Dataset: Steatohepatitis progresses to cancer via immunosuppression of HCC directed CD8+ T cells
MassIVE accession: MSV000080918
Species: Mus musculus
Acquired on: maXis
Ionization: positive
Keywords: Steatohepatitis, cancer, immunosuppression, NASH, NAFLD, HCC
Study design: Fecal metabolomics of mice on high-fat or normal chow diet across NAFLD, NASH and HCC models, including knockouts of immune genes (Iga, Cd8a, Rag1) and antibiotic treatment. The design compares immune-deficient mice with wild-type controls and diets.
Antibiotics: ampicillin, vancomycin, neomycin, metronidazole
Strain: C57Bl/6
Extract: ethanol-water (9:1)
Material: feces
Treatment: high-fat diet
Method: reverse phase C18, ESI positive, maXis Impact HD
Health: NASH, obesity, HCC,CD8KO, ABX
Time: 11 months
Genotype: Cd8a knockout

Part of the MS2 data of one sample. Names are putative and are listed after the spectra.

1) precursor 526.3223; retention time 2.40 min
86.097=43 C5H12N+; 116.071=61 C5H10NO2+; 126.053=43; 136.078=41; 195.150=75 C11H19N2O+; 213.126=226; 216.089=60; 217.119=374 C9H17N2O4+; 218.124=80; 229.156=47; 310.210=43; 314.172=791 C14H24N3O5+; 315.175=133; 358.138=46 C13H20N5O7+ (loss of C12H24); 427.257=43 C20H35N4O6+ (loss of C5H9NO); 524.253=41; 524.313=54; 526.324=999 precursor
2) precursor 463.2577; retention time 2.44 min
86.096=450 C5H12N+; 136.076=201 C8H10NO+; 169.134=655 C9H17N2O+; 201.124=297 C9H17N2O3+; 203.119=207; 215.139=170 C10H19N2O3+; 217.137=696 C10H21N2OS+; 218.143=170; 219.134=738 C9H19N2O4+; 229.117=197 C10H17N2O4+; 233.146=146; 243.133=208 C11H19N2O4+; 245.131=714; 344.201=816 C16H30N3O3S+ (loss of C4H9NO3); 445.251=192 C20H37N4O5S+ (loss of H2O); 461.206=156; 461.260=526; 463.256=999 precursor
3) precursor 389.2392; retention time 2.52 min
86.097=999 C5H12N+; 116.070=177 C5H10NO2+; 120.079=99; 136.076=398 C8H10NO+; 143.119=631 C7H15N2O+; 171.112=275 C8H15N2O2+; 187.106=114; 201.125=194 C9H17N2O3+ (loss of C8H16N2O3); 219.133=789 C9H19N2O4+ (loss of C8H14N2O2); 220.136=81; 229.155=650 C11H21N2O3+ (loss of C6H12N2O3); 233.131=138; 261.122=108; 284.197=519 C14H26N3O3+ (loss of C3H7NO3); 285.197=84; 371.230=113 C17H31N4O5+ (loss of H2O); 387.221=103; 389.239=356 precursor
4) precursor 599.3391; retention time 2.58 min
86.098=50 C5H12N+; 120.082=34; 159.114=175 C7H15N2O2+; 183.150=205 C10H19N2O+; 187.109=44 C8H15N2O3+; 203.103=999; 204.104=75; 211.144=125 C11H19N2O2+; 212.150=36; 213.128=37; 275.071=51; 284.160=146 C13H22N3O4+; 316.189=44; 397.243=146; 398.247=46; 413.238=478; 414.241=115; 599.340=649 precursor
5) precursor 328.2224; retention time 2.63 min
86.096=609 C5H12N+; 116.072=625 C5H10NO2+; 120.080=303 C8H10N+; 129.103=163 C6H13N2O+ (loss of C10H17NO3); 136.076=146 C8H10NO+ (loss of C8H20N2O3); 143.119=246 C7H15N2O+ (loss of C9H15NO3); 147.114=165 C6H15N2O2+ (loss of C10H15NO2); 160.044=239; 171.148=160 C9H19N2O+ (loss of C7H11NO3); 173.126=202; 175.120=196; 185.166=189 C10H21N2O+ (loss of C6H9NO3); 196.133=125 C11H18NO2+ (loss of C5H12N2O2); 199.144=172 C10H19N2O2+ (loss of C6H11NO2); 213.159=899 C11H21N2O2+ (loss of C5H9NO2); 215.142=396 C15H19O+ (loss of CH11N3O3); 229.153=356 C11H21N2O3+ (loss of C5H9NO); 328.226=999 precursor
6) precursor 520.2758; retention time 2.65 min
86.096=52 C5H12N+; 110.072=69 C5H8N3+; 120.081=341 C8H10N+; 121.084=34; 143.118=99 C7H15N2O+; 171.113=129 C8H15N2O2+; 178.134=58 C10H16N3+; 203.103=999 C8H15N2O4+; 204.104=78; 223.155=115; 251.147=53 C11H23O6+; 279.134=31; 318.183=77; 350.169=247; 351.171=31; 517.274=195; 518.276=118; 520.278=503 precursor
7) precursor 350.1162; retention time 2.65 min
86.096=78 C5H12N+; 110.071=62 C5H8N3+; 114.038=102 C5H8NS+; 116.070=44 C5H10NO2+; 120.081=186 C8H10N+; 123.056=64 C6H7N2O+; 129.103=67 C6H13N2O+; 136.075=60 C8H10NO+; 160.043=999 C6H10NO2S+ (loss of C10H10N2O2); 161.046=70; 162.039=51; 187.108=48 C8H15N2O3+ (loss of C8H5NOS); 191.084=109; 207.115=77; 208.144=43; 235.110=123; 236.140=141 C12H18N3O2+ (loss of C4H2O2S); 350.120=84 precursor
8) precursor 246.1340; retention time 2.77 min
86.096=810 C5H12N+ (loss of C6H8O5); 87.043=202 C4H7O2+ (loss of C7H13NO3); 114.057=141; 115.041=325; 120.080=169 C8H10N+ (loss of C3H10O5); 132.103=215 C6H14NO2+ (loss of C5H6O3); 146.118=99 C7H16NO2+ (loss of C4H4O3); 147.116=99; 148.059=134 C5H10NO4+ (loss of C6H10O); 182.117=561 C10H16NO2+ (loss of CH2O2 + H2O); 182.150=96; 183.123=103; 200.127=240 C10H18NO3+ (loss of CH2O2); 210.112=229 C11H16NO3+ (loss of 2 H2O); 217.089=113; 228.124=999 C11H18NO4+ (loss of H2O); 229.127=146; 246.135=492 precursor

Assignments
1 (526.3223): Likely formula C25H43N5O7 ([M+H]+, ion C25H44N5O7+).
Chance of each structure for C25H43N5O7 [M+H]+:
CCC(C)C(NC(=O)C(N)C(C)C)C(=O)N1CCCC1C(=O)N1CCCC1C(=O)NC(C(=O)O)C(C)O (in silico) 10%
CC(C)CC(NC(=O)C(N)C(C)C)C(=O)N1CCCC1C(=O)N1CCCC1C(=O)NC(C(=O)O)C(C)O (in silico) 7%
other 83%
2 (463.2577): Likely formula C20H38N4O6S ([M+H]+, ion C20H39N4O6S+). Class: Carboxylic acids and derivatives.
3 (389.2392): Likely formula C17H32N4O6 ([M+H]+, ion C17H33N4O6+). Class: Polypeptides.
4 (599.3391): Likely formula C27H46N6O9 ([M+H]+, ion C27H47N6O9+).
5 (328.2224): Likely formula C16H29N3O4 ([M+H]+, ion C16H30N3O4+).
Chance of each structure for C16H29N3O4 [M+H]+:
Ile-Val-Pro, CCC(C)C(N)C(=O)NC(C(=O)N1CCCC1C(=O)O)C(C)C 6%
Leu-Val-Pro, CC(C)CC(N)C(=O)NC(C(=O)N1CCCC1C(=O)O)C(C)C 4%
other 90%
6 (520.2758): Likely formula C25H37N5O7 ([M+H]+, ion C25H38N5O7+). Class: Polypeptides.
7 (350.1162): Likely formula C16H19N3O4S ([M+H]+, ion C16H20N3O4S+).
Chance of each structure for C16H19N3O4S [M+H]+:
Ampicillin, CC1(C)SC2C(NC(=O)C(N)c3ccccc3)C(=O)N2C1C(=O)O 7%
CC1(C)SC(C2NC(=O)C(c3ccccc3)NC2=O)NC1C(=O)O 3%
other 90%
8 (246.1340): Likely formula C11H19NO5 ([M+H]+, ion C11H20NO5+). Class: Carboxylic acids and derivatives.
Chance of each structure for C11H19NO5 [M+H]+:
2-(4-carboxybutanoylamino)-3-methylpentanoic acid, CCC(C)C(NC(=O)CCCC(=O)O)C(=O)O 10%
2-(4-carboxybutanoylamino)-4-methylpentanoic acid, CC(C)CC(NC(=O)CCCC(=O)O)C(=O)O 6%
other 84%
